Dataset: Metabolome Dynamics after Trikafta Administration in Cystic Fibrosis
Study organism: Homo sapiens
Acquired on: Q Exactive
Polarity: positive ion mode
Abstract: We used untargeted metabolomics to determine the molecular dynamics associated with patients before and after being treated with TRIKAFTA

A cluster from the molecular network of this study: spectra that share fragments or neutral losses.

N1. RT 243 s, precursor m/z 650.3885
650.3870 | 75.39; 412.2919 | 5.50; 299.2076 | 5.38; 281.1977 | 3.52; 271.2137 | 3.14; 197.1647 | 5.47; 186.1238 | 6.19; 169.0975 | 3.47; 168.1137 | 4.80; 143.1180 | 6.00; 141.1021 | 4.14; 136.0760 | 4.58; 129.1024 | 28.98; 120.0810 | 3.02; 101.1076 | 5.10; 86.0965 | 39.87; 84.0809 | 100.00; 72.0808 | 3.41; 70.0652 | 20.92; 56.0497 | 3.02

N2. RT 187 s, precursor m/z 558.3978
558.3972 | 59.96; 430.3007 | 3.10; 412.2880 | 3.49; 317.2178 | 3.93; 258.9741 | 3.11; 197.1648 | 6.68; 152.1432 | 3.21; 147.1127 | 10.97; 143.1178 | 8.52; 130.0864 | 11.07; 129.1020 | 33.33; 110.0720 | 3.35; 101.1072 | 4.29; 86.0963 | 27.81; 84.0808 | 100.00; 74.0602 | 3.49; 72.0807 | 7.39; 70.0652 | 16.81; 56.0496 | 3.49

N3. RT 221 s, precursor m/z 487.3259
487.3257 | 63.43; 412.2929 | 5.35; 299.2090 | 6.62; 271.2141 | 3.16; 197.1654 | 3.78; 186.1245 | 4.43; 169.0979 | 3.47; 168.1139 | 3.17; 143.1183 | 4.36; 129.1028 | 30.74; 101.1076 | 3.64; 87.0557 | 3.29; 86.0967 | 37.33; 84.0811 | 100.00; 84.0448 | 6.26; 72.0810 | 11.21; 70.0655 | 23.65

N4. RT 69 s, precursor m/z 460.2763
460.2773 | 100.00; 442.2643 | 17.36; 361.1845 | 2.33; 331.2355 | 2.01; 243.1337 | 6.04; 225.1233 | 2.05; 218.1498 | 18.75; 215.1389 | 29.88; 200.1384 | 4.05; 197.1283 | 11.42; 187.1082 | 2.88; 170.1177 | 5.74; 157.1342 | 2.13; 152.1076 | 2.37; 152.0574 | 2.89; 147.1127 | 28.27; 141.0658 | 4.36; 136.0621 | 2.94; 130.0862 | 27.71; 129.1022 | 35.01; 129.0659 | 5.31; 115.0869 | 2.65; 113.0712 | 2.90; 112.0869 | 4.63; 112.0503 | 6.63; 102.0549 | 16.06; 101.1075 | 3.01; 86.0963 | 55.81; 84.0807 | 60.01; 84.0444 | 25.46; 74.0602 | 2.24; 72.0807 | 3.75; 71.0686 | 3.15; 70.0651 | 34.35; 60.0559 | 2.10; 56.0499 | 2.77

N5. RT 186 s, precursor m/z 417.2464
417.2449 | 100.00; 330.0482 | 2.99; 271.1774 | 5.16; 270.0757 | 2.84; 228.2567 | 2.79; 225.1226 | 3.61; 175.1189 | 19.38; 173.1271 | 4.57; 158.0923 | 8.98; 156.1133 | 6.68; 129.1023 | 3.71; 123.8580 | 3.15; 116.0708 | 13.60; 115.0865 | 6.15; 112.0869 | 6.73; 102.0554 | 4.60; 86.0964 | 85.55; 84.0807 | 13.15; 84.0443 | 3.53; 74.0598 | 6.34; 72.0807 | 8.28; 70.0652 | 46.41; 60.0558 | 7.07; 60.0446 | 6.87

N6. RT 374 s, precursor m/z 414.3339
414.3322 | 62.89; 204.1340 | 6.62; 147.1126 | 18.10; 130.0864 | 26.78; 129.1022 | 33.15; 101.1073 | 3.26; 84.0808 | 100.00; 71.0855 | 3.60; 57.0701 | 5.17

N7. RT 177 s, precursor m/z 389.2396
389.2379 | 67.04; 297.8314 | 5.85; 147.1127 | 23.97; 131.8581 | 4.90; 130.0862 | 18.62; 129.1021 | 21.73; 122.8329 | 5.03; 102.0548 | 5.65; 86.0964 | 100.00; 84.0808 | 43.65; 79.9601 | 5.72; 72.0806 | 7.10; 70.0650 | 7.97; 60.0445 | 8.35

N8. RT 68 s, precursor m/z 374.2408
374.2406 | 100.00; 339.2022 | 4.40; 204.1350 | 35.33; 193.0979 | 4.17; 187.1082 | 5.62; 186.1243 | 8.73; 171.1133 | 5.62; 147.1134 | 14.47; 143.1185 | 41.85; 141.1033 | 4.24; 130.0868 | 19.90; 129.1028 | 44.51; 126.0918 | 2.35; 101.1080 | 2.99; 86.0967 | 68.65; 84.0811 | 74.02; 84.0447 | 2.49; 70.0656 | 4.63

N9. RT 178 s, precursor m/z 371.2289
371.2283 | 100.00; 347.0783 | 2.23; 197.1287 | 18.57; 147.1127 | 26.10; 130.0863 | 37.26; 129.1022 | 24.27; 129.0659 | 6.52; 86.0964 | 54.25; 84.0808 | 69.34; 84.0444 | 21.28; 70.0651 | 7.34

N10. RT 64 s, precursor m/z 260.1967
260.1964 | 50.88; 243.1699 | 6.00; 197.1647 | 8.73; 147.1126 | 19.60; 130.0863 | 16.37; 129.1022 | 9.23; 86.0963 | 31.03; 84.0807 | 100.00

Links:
N2 = N10 +C14H26N4O3 (298.2010)
N9 = N10 +C5H5NO2 (111.0322)
N7 = N10 +C5H7NO3 (129.0428)
N6 = N10 +C10H18O (154.1371)
N8 = N10 +C4H6N2O2 (114.0440)
N2 = N3 +C4H9N (71.0719)
N1 = N2 +C5O2 (91.9907)
N4 = N9 +C3H7NO2 (89.0474)
N5 = N7 +N2 (28.0068)

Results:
N10: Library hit: H-Lys-Leu-OH; C12H25N3O3; [M+H]+; CC(C)CC(NC(=O)C(N)CCCCN)C(=O)O. Alternative with the same formula: Lysyl-Isoleucine (CCC(C)C(NC(=O)C(N)CCCCN)C(=O)O). Belongs to Carboxylic acids and derivatives.
N2: Ion C26H52N7O6+, likely [M+H]+ of C26H51N7O6; structure open. Likely class: Polypeptides.
N9: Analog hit: PyroGlu-Pro-Lys | NCCCCC(NC(=O)C1CCCN1C(=O)C1CCC(=O)N1)C(=O)O | [M+H]+ | delta +16.0313 | +CH4. Formula C17H30N4O5, [M+H]+. Treat the relationship as a lead only.
N7: Ion C17H33N4O6+, likely [M+H]+ of C17H32N4O6; structure open. Likely class: Polypeptides.
N6: Ion C22H44N3O4+, likely [M+H]+ of C22H43N3O4; structure open. Likely class: Carboxylic acids and derivatives.
N8: Ion C16H32N5O5+, likely [M+H]+ of C16H31N5O5; structure open. Likely class: Polypeptides. Estimated probability 1.00.
N3: Best ion formula, uncertain: C22H43N6O6+.
N1: Ion C31H52N7O8+, likely [M+H]+ of C31H51N7O8; structure open. Likely class: Polypeptides. Estimated probability 0.98.
N4: Ion C20H38N5O7+, likely [M+H]+ of C20H37N5O7; structure open. Likely class: Polypeptides.
N5: Ion C17H33N6O6+, likely [M+H]+ of C17H32N6O6; structure open. Likely class: Polypeptides.
